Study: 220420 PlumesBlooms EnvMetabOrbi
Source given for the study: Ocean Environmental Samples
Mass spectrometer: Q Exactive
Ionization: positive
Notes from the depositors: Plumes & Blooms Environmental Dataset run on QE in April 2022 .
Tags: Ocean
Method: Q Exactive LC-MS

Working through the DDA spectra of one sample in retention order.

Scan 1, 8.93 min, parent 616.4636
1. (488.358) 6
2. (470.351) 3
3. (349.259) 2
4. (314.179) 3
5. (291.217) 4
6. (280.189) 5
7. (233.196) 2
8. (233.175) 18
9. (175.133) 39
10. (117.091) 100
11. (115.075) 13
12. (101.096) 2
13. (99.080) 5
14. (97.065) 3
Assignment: PPG (10), CC(O)COC(C)COC(C)COC(C)COC(C)COC(C)COC(C)COC(C)COC(C)COC(C)CO or a close isomer (C30H62O11, [M+NH4]+). Class: Organooxygen compounds. Estimated probability 0.94.
Candidates for C30H62O11 [M+NH4]+, with the chance of each: PPG (10), CC(O)COC(C)COC(C)COC(C)COC(C)COC(C)COC(C)COC(C)COC(C)COC(C)CO, p=0.47; CC(O)COC(C)COC(C)COC(C)COC(C)COCC(C)OCC(C)OCC(C)OCC(C)OCC(C)O, p=0.10; something else, p=0.43
Peaks: 99.080 C6H11O+; 115.075 C6H11O2+; 117.091 C6H13O2+; 175.133 C9H19O3+; 233.175 C12H25O4+; 291.217 C15H31O5+

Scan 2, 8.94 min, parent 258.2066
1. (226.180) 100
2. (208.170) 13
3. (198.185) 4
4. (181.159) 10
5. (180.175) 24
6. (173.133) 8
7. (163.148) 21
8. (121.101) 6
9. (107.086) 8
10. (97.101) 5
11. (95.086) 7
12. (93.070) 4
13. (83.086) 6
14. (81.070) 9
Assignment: The ion is C14H28NO3+. Class: Fatty Acyls. Estimated probability 1.00.
Peaks: 81.070 C6H9+; 83.086 C6H11+; 95.086 C7H11+; 97.101 C7H13+; 107.086 C8H11+; 121.101 C9H13+; 163.148 C12H19+ (C2H9NO3 lost); 173.133 C13H17+ (CH11NO3 lost); 180.175 C12H22N+ (C2H6O3 lost); 181.159 C12H21O+ (C2H7NO2 lost); 208.170 C13H22NO+ (CH6O2 lost); 226.180 C13H24NO2+ (CH4O lost)

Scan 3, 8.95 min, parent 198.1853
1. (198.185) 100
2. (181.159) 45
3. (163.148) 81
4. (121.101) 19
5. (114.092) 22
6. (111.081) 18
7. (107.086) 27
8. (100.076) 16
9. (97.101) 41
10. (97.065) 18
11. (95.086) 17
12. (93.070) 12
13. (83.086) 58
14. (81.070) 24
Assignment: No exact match. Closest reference: 3-hydroxylauric acid, CCCCCCCCCC(O)CC(=O)O ([M+H-H2O]+ 199.1693), shifted by -0.9840 (+HN -O). Ion formula C12H24NO+. Reads as O replaced by NH (such as acid to amide).
Peaks: 81.070 C6H9+; 83.086 C6H11+; 93.070 C7H9+; 95.086 C7H11+; 97.065 C6H9O+; 97.101 C7H13+; 100.076 C5H10NO+ (C7H14 lost); 107.086 C8H11+ (C4H13NO lost); 111.081 C7H11O+ (C5H13N lost); 114.092 C6H12NO+ (C6H12 lost); 121.101 C9H13+ (C3H11NO lost); 163.148 C12H19+ (H2O + NH3 lost); 181.159 C12H21O+ (NH3 lost); 198.185 precursor

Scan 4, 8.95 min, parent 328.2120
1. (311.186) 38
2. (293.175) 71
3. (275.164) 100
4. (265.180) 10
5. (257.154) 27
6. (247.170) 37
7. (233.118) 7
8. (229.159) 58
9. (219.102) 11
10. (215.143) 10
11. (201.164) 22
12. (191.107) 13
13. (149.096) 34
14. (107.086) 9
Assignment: Ion C17H30NO5+, likely [M+NH4]+ of C17H26O5; structure open. Estimated probability 1.00.
Peaks: 107.086 C8H11+; 149.096 C10H13O+; 201.164 C15H21+; 215.143 C15H19O+; 229.159 C16H21O+ (CH9NO4 lost); 233.118 C14H17O3+ (C3H13NO2 lost); 247.170 C16H23O2+ (CH7NO3 lost); 257.154 C17H21O2+ (H9NO3 lost); 265.180 C16H25O3+ (CH5NO2 lost); 275.164 C17H23O3+ (2 H2O + NH3 lost); 293.175 C17H25O4+ (H2O + NH3 lost); 311.186 C17H27O5+ (NH3 lost)

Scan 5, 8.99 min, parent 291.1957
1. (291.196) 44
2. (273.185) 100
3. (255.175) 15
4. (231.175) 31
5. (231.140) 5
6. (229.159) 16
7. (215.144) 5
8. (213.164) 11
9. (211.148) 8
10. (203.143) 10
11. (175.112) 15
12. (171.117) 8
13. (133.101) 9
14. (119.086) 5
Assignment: The ion is C18H27O3+. Estimated probability 1.00.
Peaks: 119.086 C9H11+; 133.101 C10H13+; 171.117 C13H15+; 175.112 C12H15O+; 203.143 C14H19O+ (C4H8O2 lost); 211.148 C16H19+ (C2H8O3 lost); 213.164 C16H21+ (C2H6O3 lost); 215.144 C15H19O+ (C3H8O2 lost); 229.159 C16H21O+ (C2H6O2 lost); 231.175 C16H23O+ (C2H4O2 lost); 255.175 C18H23O+ (2 H2O lost); 273.185 C18H25O2+ (H2O lost); 291.196 precursor

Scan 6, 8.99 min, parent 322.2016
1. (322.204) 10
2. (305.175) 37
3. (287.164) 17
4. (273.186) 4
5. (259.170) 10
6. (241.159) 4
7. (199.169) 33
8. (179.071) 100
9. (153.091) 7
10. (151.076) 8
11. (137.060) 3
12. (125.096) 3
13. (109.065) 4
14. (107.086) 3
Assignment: Ion C18H28NO4+, likely [M+NH4]+ of C18H24O4; structure open. Estimated probability 0.97.
Candidates for C18H24O4 [M+NH4]+, with the chance of each: C=C1CCC(C2CC(=O)OC2=O)C(=O)CCC2C1CC2(C)C, p=0.15; something else, p=0.85
Peaks: 109.065 C7H9O+; 151.076 C9H11O2+; 153.091 C9H13O2+; 179.071 C10H11O3+; 199.169 C12H23O2+; 241.159 C17H21O+ (CH7NO3 lost); 259.170 C17H23O2+ (CH5NO2 lost); 287.164 C18H23O3+ (H2O + NH3 lost); 305.175 C18H25O4+ (NH3 lost); 322.204 precursor

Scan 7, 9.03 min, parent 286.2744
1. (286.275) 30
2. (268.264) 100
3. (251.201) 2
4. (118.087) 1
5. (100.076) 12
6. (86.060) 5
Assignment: Ion C17H36NO2+, likely [M+H]+ of C17H35NO2; structure open. Estimated probability 0.89.
Peaks: 86.060 C4H8NO+; 100.076 C5H10NO+; 268.264 C17H34NO+ (H2O lost); 286.275 precursor

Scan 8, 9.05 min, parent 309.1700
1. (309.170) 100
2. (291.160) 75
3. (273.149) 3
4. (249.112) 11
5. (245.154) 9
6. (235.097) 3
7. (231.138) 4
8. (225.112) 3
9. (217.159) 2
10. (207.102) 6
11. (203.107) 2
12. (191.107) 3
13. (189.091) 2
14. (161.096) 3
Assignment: Ion C17H25O5+, likely [M+H]+ of C17H24O5; structure open. Estimated probability 0.99.
Peaks: 161.096 C11H13O+; 191.107 C12H15O2+; 207.102 C12H15O3+; 231.138 C15H19O2+ (C2H6O3 lost); 235.097 C13H15O4+ (C4H10O lost); 245.154 C16H21O2+ (CH2O2 + H2O lost); 249.112 C14H17O4+ (C3H8O lost); 291.160 C17H23O4+ (H2O lost); 309.170 precursor

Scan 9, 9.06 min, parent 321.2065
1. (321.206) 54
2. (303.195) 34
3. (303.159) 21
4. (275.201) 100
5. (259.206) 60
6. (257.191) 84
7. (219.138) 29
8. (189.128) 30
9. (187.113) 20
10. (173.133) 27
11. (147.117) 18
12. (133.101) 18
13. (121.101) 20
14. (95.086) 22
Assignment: The ion is C19H29O4+. Estimated probability 1.00.
Peaks: 95.086 C7H11+; 121.101 C9H13+; 133.101 C10H13+; 147.117 C11H15+; 173.133 C13H17+; 187.113 C13H15O+; 189.128 C13H17O+; 219.138 C14H19O2+; 257.191 C18H25O+ (CH2O2 + H2O lost); 259.206 C18H27O+ (CH2O3 lost); 275.201 C18H27O2+ (CH2O2 lost); 303.195 C19H27O3+ (H2O lost); 321.206 precursor

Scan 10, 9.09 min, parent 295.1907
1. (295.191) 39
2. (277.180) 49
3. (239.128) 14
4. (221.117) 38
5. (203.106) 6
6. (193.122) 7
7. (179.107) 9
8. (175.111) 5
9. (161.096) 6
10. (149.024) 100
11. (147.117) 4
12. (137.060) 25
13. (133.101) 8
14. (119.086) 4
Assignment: The ion is C17H27O4+. Estimated probability 1.00.
Peaks: 119.086 C9H11+; 133.101 C10H13+; 137.060 C8H9O2+; 147.117 C11H15+; 149.024 C8H5O3+; 161.096 C11H13O+; 175.111 C12H15O+; 179.107 C11H15O2+; 193.122 C12H17O2+; 221.117 C13H17O3+ (C4H10O lost); 239.128 C13H19O4+ (C4H8 lost); 277.180 C17H25O3+ (H2O lost); 295.191 precursor

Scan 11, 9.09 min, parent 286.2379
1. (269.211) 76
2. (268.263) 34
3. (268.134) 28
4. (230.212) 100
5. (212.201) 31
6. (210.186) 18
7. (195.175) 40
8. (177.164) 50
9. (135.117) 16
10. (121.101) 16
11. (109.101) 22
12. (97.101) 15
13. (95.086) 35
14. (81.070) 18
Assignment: The ion is C16H32NO3+. Estimated probability 0.97.
Peaks: 81.070 C6H9+; 95.086 C7H11+; 97.101 C7H13+; 109.101 C8H13+; 121.101 C9H13+; 135.117 C10H15+; 177.164 C13H21+; 195.175 C13H23O+ (C3H9NO2 lost); 210.186 C13H24NO+ (C3H8O2 lost); 212.201 C13H26NO+ (C3H6O2 lost); 230.212 C13H28NO2+ (C3H4O lost); 269.211 C16H29O3+ (NH3 lost)

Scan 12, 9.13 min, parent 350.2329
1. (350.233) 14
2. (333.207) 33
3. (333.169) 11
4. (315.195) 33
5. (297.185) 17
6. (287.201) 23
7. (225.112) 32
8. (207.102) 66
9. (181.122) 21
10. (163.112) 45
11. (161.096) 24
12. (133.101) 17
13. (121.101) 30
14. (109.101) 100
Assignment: Ion C20H32NO4+, likely [M+NH4]+ of C20H28O4; structure open. Estimated probability 0.99.
Peaks: 109.101 C8H13+; 121.101 C9H13+; 133.101 C10H13+; 161.096 C11H13O+; 163.112 C11H15O+; 181.122 C11H17O2+; 207.102 C12H15O3+; 225.112 C12H17O4+; 287.201 C19H27O2+ (CH5NO2 lost); 297.185 C20H25O2+ (2 H2O + NH3 lost); 315.195 C20H27O3+ (H2O + NH3 lost); 333.207 C20H29O4+ (NH3 lost); 350.233 precursor

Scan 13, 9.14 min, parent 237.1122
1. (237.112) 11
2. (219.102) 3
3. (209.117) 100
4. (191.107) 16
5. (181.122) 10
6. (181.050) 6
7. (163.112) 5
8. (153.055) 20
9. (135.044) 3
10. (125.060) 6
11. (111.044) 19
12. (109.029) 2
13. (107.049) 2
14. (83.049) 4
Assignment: The ion is C13H17O4+. Estimated probability 0.99.
Peaks: 83.049 C5H7O+; 111.044 C6H7O2+; 125.060 C7H9O2+; 153.055 C8H9O3+ (C5H8O lost); 163.112 C11H15O+ (C2H2O3 lost); 181.050 C9H9O4+ (C4H8 lost); 181.122 C11H17O2+ (C2O2 lost); 191.107 C12H15O2+ (CH2O2 lost); 209.117 C12H17O3+ (CO lost); 237.112 precursor

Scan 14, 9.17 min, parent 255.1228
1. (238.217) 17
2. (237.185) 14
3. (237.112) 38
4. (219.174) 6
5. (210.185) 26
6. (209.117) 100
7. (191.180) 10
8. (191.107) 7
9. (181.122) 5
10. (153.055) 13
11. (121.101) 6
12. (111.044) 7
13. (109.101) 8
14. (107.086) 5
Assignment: The ion is C13H19O5+. Estimated probability 1.00.
Peaks: 107.086 C8H11+; 109.101 C8H13+; 111.044 C6H7O2+; 121.101 C9H13+; 153.055 C8H9O3+; 181.122 C11H17O2+ (C2H2O3 lost); 191.107 C12H15O2+ (CH2O2 + H2O lost); 209.117 C12H17O3+ (CH2O2 lost); 237.112 C13H17O4+ (H2O lost)

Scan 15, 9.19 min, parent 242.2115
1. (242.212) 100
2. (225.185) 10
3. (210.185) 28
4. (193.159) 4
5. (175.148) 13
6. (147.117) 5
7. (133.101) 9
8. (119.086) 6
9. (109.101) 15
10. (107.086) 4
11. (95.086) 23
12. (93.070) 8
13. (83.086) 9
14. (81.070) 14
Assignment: The ion is C14H28NO2+. Estimated probability 1.00.
Peaks: 81.070 C6H9+; 83.086 C6H11+; 93.070 C7H9+; 95.086 C7H11+; 107.086 C8H11+; 109.101 C8H13+; 119.086 C9H11+; 133.101 C10H13+; 147.117 C11H15+ (C3H13NO2 lost); 175.148 C13H19+ (CH9NO2 lost); 193.159 C13H21O+ (CH7NO lost); 210.185 C13H24NO+ (CH4O lost); 225.185 C14H25O2+ (NH3 lost); 242.212 precursor

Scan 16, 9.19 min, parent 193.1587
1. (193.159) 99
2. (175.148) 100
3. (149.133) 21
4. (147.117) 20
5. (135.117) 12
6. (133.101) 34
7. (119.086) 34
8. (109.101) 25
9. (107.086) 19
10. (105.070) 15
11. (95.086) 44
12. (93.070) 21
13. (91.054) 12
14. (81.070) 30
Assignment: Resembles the [M+H-H2O]+ spectrum of FA 14:1 (m/z 209.1900); the precursor differs by -CH4. Ion formula C13H21O+. The scaffold is a hypothesis.
Peaks: 81.070 C6H9+; 91.054 C7H7+; 93.070 C7H9+; 95.086 C7H11+ (C6H10O lost); 105.070 C8H9+ (C5H12O lost); 107.086 C8H11+ (C5H10O lost); 109.101 C8H13+ (C5H8O lost); 119.086 C9H11+ (C4H10O lost); 133.101 C10H13+ (C3H8O lost); 135.117 C10H15+ (C3H6O lost); 147.117 C11H15+ (C2H6O lost); 149.133 C11H17+ (C2H4O lost); 175.148 C13H19+ (H2O lost); 193.159 precursor

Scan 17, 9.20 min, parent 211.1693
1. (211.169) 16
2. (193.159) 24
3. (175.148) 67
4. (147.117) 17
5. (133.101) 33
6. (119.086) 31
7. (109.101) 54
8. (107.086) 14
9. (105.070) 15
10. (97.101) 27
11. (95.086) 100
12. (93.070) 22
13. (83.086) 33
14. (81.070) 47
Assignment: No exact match. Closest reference: 3-hydroxylauric acid, CCCCCCCCCC(O)CC(=O)O ([M+H-H2O]+ 199.1693), shifted by +12.0000 (+C). That gives C13H23O2+. The formula is firmer than the structure.
Peaks: 81.070 C6H9+; 83.086 C6H11+; 93.070 C7H9+; 95.086 C7H11+; 97.101 C7H13+; 105.070 C8H9+; 107.086 C8H11+; 109.101 C8H13+; 133.101 C10H13+ (C3H10O2 lost); 147.117 C11H15+ (C2H8O2 lost); 175.148 C13H19+ (2 H2O lost); 193.159 C13H21O+ (H2O lost); 211.169 precursor

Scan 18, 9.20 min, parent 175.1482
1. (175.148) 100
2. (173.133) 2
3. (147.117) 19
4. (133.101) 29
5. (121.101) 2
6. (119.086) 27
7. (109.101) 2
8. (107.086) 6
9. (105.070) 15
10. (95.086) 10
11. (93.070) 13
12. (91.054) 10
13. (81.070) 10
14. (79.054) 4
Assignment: The ion is C13H19+. Estimated probability 1.00.
Peaks: 79.054 C6H7+ (C7H12 lost); 81.070 C6H9+ (C7H10 lost); 91.054 C7H7+ (C6H12 lost); 93.070 C7H9+ (C6H10 lost); 95.086 C7H11+ (C6H8 lost); 105.070 C8H9+ (C5H10 lost); 107.086 C8H11+ (C5H8 lost); 109.101 C8H13+ (C5H6 lost); 119.086 C9H11+ (C4H8 lost); 121.101 C9H13+ (C4H6 lost); 133.101 C10H13+ (C3H6 lost); 147.117 C11H15+ (C2H4 lost); 175.148 precursor

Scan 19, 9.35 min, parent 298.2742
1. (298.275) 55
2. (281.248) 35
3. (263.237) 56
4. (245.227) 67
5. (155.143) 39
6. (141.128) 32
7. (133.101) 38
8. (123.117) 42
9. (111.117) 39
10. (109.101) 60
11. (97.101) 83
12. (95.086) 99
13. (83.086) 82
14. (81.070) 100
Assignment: The ion is C18H36NO2+. Class: Fatty Acyls. Estimated probability 1.00.
Peaks: 81.070 C6H9+; 83.086 C6H11+; 95.086 C7H11+; 97.101 C7H13+; 109.101 C8H13+; 111.117 C8H15+; 123.117 C9H15+; 133.101 C10H13+; 141.128 C9H17O+; 155.143 C10H19O+; 245.227 C18H29+ (2 H2O + NH3 lost); 263.237 C18H31O+ (H2O + NH3 lost); 281.248 C18H33O2+ (NH3 lost); 298.275 precursor

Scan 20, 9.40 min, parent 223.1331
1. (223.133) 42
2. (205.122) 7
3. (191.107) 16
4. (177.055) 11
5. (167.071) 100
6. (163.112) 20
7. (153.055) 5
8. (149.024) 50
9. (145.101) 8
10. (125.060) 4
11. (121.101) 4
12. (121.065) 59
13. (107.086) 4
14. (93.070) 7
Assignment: The ion is C13H19O3+. Estimated probability 1.00.
Peaks: 93.070 C7H9+; 107.086 C8H11+; 121.065 C8H9O+; 121.101 C9H13+; 125.060 C7H9O2+ (C6H10O lost); 145.101 C11H13+ (C2H6O3 lost); 153.055 C8H9O3+ (C5H10 lost); 163.112 C11H15O+ (C2H4O2 lost); 167.071 C9H11O3+ (C4H8 lost); 191.107 C12H15O2+ (CH4O lost); 205.122 C13H17O2+ (H2O lost); 223.133 precursor

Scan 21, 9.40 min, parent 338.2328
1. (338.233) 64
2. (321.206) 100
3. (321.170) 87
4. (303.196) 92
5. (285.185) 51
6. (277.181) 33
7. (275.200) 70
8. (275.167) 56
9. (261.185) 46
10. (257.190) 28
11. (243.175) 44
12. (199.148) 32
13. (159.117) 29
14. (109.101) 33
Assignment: Ion C19H32NO4+, likely [M+NH4]+ of C19H28O4; structure open. Estimated probability 0.95.
Peaks: 109.101 C8H13+; 159.117 C12H15+; 243.175 C17H23O+ (C2H9NO3 lost); 257.190 C18H25O+ (CH7NO3 lost); 261.185 C17H25O2+ (C2H7NO2 lost); 277.181 C17H25O3+ (C2H7NO lost); 285.185 C19H25O2+ (2 H2O + NH3 lost); 303.196 C19H27O3+ (H2O + NH3 lost); 321.206 C19H29O4+ (NH3 lost); 338.233 precursor

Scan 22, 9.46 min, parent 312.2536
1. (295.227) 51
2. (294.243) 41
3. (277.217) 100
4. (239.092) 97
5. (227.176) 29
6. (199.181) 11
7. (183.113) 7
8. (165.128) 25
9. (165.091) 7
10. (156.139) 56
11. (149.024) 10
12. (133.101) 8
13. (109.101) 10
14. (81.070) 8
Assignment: The ion is C18H34NO3+. Estimated probability 0.97.
Peaks: 81.070 C6H9+; 109.101 C8H13+; 133.101 C10H13+; 156.139 C9H18NO+; 165.091 C10H13O2+; 165.128 C11H17O+; 277.217 C18H29O2+ (H2O + NH3 lost); 294.243 C18H32NO2+ (H2O lost); 295.227 C18H31O3+ (NH3 lost)

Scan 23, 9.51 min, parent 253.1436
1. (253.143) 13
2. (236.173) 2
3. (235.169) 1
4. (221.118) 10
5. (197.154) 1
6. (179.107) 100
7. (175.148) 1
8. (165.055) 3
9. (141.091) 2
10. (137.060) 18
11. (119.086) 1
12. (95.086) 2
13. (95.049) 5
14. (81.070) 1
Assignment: Ion C14H21O4+, likely [M+H]+ of C14H20O4; structure open. Estimated probability 0.90.
Peaks: 95.049 C6H7O+; 137.060 C8H9O2+; 179.107 C11H15O2+ (C3H6O2 lost); 221.118 C13H17O3+ (CH4O lost); 253.143 precursor

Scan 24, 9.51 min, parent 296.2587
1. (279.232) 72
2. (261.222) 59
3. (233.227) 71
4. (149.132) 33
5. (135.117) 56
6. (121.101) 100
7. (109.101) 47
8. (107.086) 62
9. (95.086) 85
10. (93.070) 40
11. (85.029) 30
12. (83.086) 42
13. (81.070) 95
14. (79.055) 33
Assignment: The ion is C18H34NO2+. Estimated probability 1.00.
Peaks: 79.055 C6H7+; 81.070 C6H9+; 83.086 C6H11+; 85.029 C4H5O2+; 93.070 C7H9+; 95.086 C7H11+; 107.086 C8H11+; 109.101 C8H13+; 121.101 C9H13+; 135.117 C10H15+; 149.132 C11H17+; 233.227 C17H29+ (CH5NO2 lost); 261.222 C18H29O+ (H2O + NH3 lost); 279.232 C18H31O2+ (NH3 lost)

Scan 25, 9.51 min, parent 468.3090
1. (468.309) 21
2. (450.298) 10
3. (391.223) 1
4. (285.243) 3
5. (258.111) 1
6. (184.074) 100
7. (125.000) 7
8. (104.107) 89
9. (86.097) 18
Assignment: Fragments are those of a lysophosphatidylcholine. Mass fits LPC 14:0, C22H46NO7P, as [M+H]+. The spectrum gives chain length, not branching or attachment site.
Peaks: 86.097 C5H12N+; 104.107 C5H14NO+; 125.000 C2H6O4P+; 184.074 C5H15NO4P+; 450.298 C22H45NO6P+ (H2O lost); 468.309 precursor

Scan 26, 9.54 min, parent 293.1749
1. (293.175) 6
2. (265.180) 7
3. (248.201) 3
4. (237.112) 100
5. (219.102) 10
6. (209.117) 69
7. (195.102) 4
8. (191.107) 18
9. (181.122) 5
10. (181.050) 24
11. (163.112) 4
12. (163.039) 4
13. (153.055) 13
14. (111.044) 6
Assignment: Ion C17H25O4+, likely [M+H]+ of C17H24O4; structure open. Estimated probability 0.83.
Peaks: 111.044 C6H7O2+; 153.055 C8H9O3+; 163.112 C11H15O+; 181.050 C9H9O4+; 181.122 C11H17O2+; 191.107 C12H15O2+; 195.102 C11H15O3+ (C6H10O lost); 209.117 C12H17O3+ (C5H8O lost); 219.102 C13H15O3+ (C4H10O lost); 237.112 C13H17O4+ (C4H8 lost); 265.180 C16H25O3+ (CO lost); 293.175 precursor

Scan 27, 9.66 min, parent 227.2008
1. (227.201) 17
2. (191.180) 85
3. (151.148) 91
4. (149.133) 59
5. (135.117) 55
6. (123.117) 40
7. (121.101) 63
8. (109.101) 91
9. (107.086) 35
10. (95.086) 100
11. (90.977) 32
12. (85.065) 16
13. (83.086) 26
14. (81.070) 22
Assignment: The ion is C14H27O2+. Estimated probability 1.00.
Peaks: 81.070 C6H9+; 83.086 C6H11+; 85.065 C5H9O+; 95.086 C7H11+; 107.086 C8H11+; 109.101 C8H13+; 121.101 C9H13+; 123.117 C9H15+; 149.133 C11H17+ (C3H10O2 lost); 151.148 C11H19+ (C3H8O2 lost); 191.180 C14H23+ (2 H2O lost); 227.201 precursor

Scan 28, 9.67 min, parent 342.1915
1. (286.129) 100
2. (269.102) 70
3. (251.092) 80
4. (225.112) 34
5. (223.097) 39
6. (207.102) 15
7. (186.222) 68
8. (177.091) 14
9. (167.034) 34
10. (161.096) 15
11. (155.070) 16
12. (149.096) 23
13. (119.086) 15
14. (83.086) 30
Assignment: The ion is C17H28NO6+. Estimated probability 0.97.
Peaks: 83.086 C6H11+; 119.086 C9H11+; 149.096 C10H13O+; 155.070 C8H11O3+; 161.096 C11H13O+; 167.034 C8H7O4+; 177.091 C11H13O2+; 207.102 C12H15O3+; 223.097 C12H15O4+; 225.112 C12H17O4+; 269.102 C13H17O6+ (C4H11N lost); 286.129 C13H20NO6+ (C4H8 lost)

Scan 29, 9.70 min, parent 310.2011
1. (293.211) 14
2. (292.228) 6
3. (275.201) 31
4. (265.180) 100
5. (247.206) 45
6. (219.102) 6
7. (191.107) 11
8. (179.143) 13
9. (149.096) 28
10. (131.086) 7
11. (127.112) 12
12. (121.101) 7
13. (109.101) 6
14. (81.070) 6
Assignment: The ion is C17H28NO4+. Estimated probability 0.91.
Peaks: 81.070 C6H9+; 109.101 C8H13+; 121.101 C9H13+; 127.112 C8H15O+; 131.086 C10H11+; 149.096 C10H13O+; 179.143 C12H19O+; 191.107 C12H15O2+; 265.180 C16H25O3+ (CH3NO lost)

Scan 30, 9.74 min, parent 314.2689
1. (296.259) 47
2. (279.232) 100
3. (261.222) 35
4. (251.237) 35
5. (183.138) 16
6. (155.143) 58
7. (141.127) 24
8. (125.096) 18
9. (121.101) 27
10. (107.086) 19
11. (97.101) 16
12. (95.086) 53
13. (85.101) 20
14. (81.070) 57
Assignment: The ion is C18H36NO3+. Estimated probability 1.00.
Peaks: 81.070 C6H9+; 85.101 C6H13+; 95.086 C7H11+; 97.101 C7H13+; 107.086 C8H11+; 121.101 C9H13+; 125.096 C8H13O+; 141.127 C9H17O+; 155.143 C10H19O+; 183.138 C11H19O2+; 251.237 C17H31O+ (CH5NO2 lost); 261.222 C18H29O+ (2 H2O + NH3 lost); 279.232 C18H31O2+ (H2O + NH3 lost); 296.259 C18H34NO2+ (H2O lost)

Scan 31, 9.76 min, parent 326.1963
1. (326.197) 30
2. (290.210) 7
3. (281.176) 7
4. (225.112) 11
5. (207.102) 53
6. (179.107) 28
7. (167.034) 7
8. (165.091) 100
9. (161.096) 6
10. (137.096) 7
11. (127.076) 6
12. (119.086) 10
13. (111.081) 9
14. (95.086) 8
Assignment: The ion is C17H28NO5+. Estimated probability 0.92.
Peaks: 95.086 C7H11+; 111.081 C7H11O+; 119.086 C9H11+; 127.076 C7H11O2+; 137.096 C9H13O+; 161.096 C11H13O+; 165.091 C10H13O2+; 167.034 C8H7O4+; 179.107 C11H15O2+; 207.102 C12H15O3+; 225.112 C12H17O4+; 281.176 C16H25O4+ (CH3NO lost); 326.197 precursor

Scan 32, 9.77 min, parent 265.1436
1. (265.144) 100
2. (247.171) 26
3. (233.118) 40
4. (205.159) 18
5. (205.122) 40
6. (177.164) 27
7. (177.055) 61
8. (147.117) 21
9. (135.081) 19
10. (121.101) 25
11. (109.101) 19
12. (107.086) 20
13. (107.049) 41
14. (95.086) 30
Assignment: The ion is C15H21O4+. Estimated probability 1.00.
Peaks: 95.086 C7H11+; 107.049 C7H7O+; 107.086 C8H11+; 109.101 C8H13+; 121.101 C9H13+; 135.081 C9H11O+; 147.117 C11H15+; 177.055 C10H9O3+ (C5H12O lost); 177.164 C13H21+ (C2O4 lost); 205.122 C13H17O2+ (C2H4O2 lost); 233.118 C14H17O3+ (CH4O lost); 265.144 precursor

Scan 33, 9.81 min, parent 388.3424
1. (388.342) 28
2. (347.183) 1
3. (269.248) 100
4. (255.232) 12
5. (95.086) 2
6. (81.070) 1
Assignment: The ion is C22H46NO4+. Estimated probability 0.95.
Peaks: 255.232 C16H31O2+; 269.248 C17H33O2+; 388.342 precursor
